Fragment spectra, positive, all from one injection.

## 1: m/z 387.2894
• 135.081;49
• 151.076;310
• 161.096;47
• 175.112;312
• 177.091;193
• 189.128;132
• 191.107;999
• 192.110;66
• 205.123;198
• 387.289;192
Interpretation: Tentative composition C25H39O3+. Confidence 0.89. Retention time: 438 s.

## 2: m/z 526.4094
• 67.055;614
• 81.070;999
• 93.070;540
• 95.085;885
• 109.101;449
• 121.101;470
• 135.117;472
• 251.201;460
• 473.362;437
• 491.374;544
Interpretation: Tentative composition C30H56NO6+. Confidence 0.59. Retention time: 438 s.

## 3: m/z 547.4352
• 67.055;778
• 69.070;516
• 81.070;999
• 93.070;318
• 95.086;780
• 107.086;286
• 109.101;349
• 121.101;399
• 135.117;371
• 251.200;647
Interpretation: Ion formula C34H59O5+; adduct and structure open. Confidence 0.96. Retention time: 439 s.

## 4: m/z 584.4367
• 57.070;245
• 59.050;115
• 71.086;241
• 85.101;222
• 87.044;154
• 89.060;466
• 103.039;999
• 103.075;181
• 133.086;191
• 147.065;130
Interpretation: Ion C29H62NO10+, likely [M+NH4]+ of C29H58O10; structure open. Confidence 1.00. Retention time: 440 s.
Chance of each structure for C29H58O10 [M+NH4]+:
- CCCCCCCCCCCCCOCCOCCOCCOCCOCCOCCOCCOCC(=O)O 50%
- not listed 50%

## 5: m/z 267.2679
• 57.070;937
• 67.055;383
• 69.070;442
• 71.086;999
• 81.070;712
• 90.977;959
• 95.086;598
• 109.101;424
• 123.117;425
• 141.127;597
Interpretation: Ion formula C18H35O+; adduct and structure open. Likely class: Fatty Acyls. Confidence 1.00. Retention time: 440 s.

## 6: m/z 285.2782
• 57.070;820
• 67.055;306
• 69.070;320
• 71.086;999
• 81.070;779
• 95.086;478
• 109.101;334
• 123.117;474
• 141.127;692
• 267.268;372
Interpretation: Ion C18H37O2+, likely [M+H]+ of C18H36O2; structure open. Confidence 0.95. Retention time: 441 s.

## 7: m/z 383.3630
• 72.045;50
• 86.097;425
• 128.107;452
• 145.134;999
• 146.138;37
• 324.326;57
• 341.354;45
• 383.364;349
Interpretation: Ion C23H47N2O2+, likely [M+H]+ of C23H46N2O2; structure open. Confidence 0.99. Retention time: 445 s.
Chance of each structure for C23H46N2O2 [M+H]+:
- CCCCCCCCCCCCCCCC(=O)NCCCCCNC(C)=O (in silico) 19%
- not listed 81%

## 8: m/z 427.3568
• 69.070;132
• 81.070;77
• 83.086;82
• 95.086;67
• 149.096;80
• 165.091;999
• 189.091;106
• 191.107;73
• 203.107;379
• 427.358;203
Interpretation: Ion formula C29H47O2+; adduct and structure open. Confidence 0.98. Retention time: 447 s.

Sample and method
Species: Homo sapiens
Mass spectrometer: Q Exactive
Treatment: stored dry (no buffer)
Method: C18 RP UHPLC positive, Q Exactive
Material: stool
Study: Neurogerm Core buffer-stored samples.
